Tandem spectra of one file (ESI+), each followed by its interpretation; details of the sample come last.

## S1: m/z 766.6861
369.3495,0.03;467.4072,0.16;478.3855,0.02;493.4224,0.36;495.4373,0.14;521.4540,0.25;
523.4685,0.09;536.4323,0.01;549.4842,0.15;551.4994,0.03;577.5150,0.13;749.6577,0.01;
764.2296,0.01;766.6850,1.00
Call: Level 3: TG 44:1 | C47H88O6 | [M+NH4]+. Eluted at 9.9 min.
Peaks: 766.6850 C47H92NO6+ precursor | 577.5150 C37H69O4+ (C10H23NO2 lost) | 551.4994 C35H67O4+ | 549.4842 C35H65O4+ | 523.4685 C33H63O4+ | 521.4540 C33H61O4+ | 495.4373 C31H59O4+ | 493.4224 C31H57O4+ | 467.4072 C29H55O4+ | 369.3495 C27H45+

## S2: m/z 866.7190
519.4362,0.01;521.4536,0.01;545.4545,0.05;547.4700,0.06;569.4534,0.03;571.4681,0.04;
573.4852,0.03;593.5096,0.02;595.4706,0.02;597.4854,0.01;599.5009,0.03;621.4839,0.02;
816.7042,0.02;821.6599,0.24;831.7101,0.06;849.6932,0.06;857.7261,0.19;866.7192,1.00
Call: Ion formula C55H96NO6+; adduct and structure open. Likely class: Glycerolipids. Confidence 0.99. Eluted at 9.8 min.
Peaks: 866.7192 C55H96NO6+ precursor | 849.6932 C55H93O6+ (NH3 lost) | 831.7101 C55H93NO4+• | 821.6599 C53H89O6+ (C2H7N lost) | 816.7042 C51H94NO6+ (C4H2 lost) | 621.4839 C41H65O4+ | 599.5009 C39H67O4+ | 597.4854 C39H65O4+ | 595.4706 C39H63O4+ | 593.5096 C37H69O5+ | 573.4852 C37H65O4+ | 571.4681 C37H63O4+ | 569.4534 C37H61O4+ | 547.4700 C35H63O4+ | 545.4545 C35H61O4+ | 521.4536 C33H61O4+

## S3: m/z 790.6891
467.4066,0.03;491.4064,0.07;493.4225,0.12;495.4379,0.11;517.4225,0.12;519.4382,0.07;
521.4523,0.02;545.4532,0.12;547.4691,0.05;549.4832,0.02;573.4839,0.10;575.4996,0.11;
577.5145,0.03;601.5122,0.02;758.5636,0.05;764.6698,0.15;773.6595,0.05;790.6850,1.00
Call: Ion formula C49H92NO6+; adduct and structure open. Likely class: Glycerolipids. Confidence 1.00. Eluted at 9.7 min.
Peaks: 790.6850 C49H92NO6+ precursor | 773.6595 C49H89O6+ (NH3 lost) | 764.6698 C47H90NO6+ (C2H2 lost) | 577.5145 C37H69O4+ | 575.4996 C37H67O4+ | 573.4839 C37H65O4+ | 549.4832 C35H65O4+ | 547.4691 C35H63O4+ | 545.4532 C35H61O4+ | 521.4523 C33H61O4+ | 519.4382 C33H59O4+ | 517.4225 C33H57O4+ | 495.4379 C31H59O4+ | 493.4225 C31H57O4+ | 491.4064 C31H55O4+ | 467.4066 C29H55O4+

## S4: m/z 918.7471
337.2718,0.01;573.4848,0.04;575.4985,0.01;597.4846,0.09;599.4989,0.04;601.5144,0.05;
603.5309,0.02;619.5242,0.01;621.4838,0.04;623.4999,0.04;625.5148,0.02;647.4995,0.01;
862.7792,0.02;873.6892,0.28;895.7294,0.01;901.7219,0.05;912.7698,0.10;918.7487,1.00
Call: Ion C59H100NO6+, likely [M+NH4]+ of C59H96O6; structure open. Likely class: Glycerolipids. Confidence 0.93. Eluted at 9.9 min.
Peaks: 918.7487 C59H100NO6+ precursor | 901.7219 C59H97O6+ (NH3 lost) | 873.6892 C57H93O6+ (C2H7N lost) | 625.5148 C41H69O4+ | 623.4999 C41H67O4+ | 621.4838 C41H65O4+ | 603.5309 C39H71O4+ | 601.5144 C39H69O4+ | 599.4989 C39H67O4+ | 597.4846 C39H65O4+ | 573.4848 C37H65O4+

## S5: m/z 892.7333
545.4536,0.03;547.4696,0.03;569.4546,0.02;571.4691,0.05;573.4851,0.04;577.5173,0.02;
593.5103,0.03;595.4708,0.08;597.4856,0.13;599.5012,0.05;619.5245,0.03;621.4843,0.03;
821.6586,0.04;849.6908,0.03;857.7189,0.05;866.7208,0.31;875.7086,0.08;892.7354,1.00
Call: Ion formula C57H98NO6+; adduct and structure open. Confidence 0.99. Eluted at 9.8 min.
Peaks: 892.7354 C57H98NO6+ precursor | 875.7086 C57H95O6+ (NH3 lost) | 866.7208 C55H96NO6+ (C2H2 lost) | 857.7189 C57H95NO4+• | 849.6908 C55H93O6+ (C2H5N lost) | 821.6586 C53H89O6+ (C4H9N lost) | 621.4843 C41H65O4+ | 619.5245 C39H71O5+ | 599.5012 C39H67O4+ | 597.4856 C39H65O4+ | 595.4708 C39H63O4+ | 593.5103 C37H69O5+ | 577.5173 C37H69O4+ | 573.4851 C37H65O4+ | 571.4691 C37H63O4+ | 569.4546 C37H61O4+ | 547.4696 C35H63O4+ | 545.4536 C35H61O4+

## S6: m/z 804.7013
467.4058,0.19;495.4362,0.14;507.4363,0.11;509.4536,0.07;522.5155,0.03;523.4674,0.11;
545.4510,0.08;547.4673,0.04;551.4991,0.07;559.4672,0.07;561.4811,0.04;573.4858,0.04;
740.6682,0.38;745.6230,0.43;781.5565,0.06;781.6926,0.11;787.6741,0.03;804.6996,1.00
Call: The ion is best explained as C50H94NO6+. Eluted at 9.8 min.
Peaks: 804.6996 C50H94NO6+ precursor | 740.6682 C49H88O4+• | 573.4858 C37H65O4+ | 551.4991 C35H67O4+ | 509.4536 C32H61O4+ | 467.4058 C29H55O4+

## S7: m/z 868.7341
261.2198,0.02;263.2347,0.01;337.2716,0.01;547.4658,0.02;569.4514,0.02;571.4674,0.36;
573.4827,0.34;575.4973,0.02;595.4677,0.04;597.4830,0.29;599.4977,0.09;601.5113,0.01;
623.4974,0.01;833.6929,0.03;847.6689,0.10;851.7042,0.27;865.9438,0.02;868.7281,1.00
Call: triacylglycerol; TG 52:6; C55H94O6; [M+NH4]+. Eluted at 9.8 min.
Peaks: 868.7281 C55H98NO6+ precursor | 597.4830 C39H65O4+ | 595.4677 C39H63O4+ | 571.4674 C37H63O4+ | 261.2198 C18H29O+

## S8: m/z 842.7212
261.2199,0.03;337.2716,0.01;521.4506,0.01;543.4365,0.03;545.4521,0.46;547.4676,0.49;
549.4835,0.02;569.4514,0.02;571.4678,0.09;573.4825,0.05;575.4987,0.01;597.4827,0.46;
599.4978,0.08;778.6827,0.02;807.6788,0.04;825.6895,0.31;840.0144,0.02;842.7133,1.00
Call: [M+NH4]+ of TG 50:5, C53H92O6 (rule-based lipid annotation). Eluted at 9.8 min.
Peaks: 842.7133 C53H96NO6+ precursor | 597.4827 C39H65O4+ | 571.4678 C37H63O4+ | 547.4676 C35H63O4+ | 545.4521 C35H61O4+ | 543.4365 C35H59O4+ | 261.2199 C18H29O+

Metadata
Sample origin: Homo sapiens
Study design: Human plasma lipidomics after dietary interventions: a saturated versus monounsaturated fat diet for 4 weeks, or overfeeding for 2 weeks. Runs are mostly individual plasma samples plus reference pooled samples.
Material: plasma
Data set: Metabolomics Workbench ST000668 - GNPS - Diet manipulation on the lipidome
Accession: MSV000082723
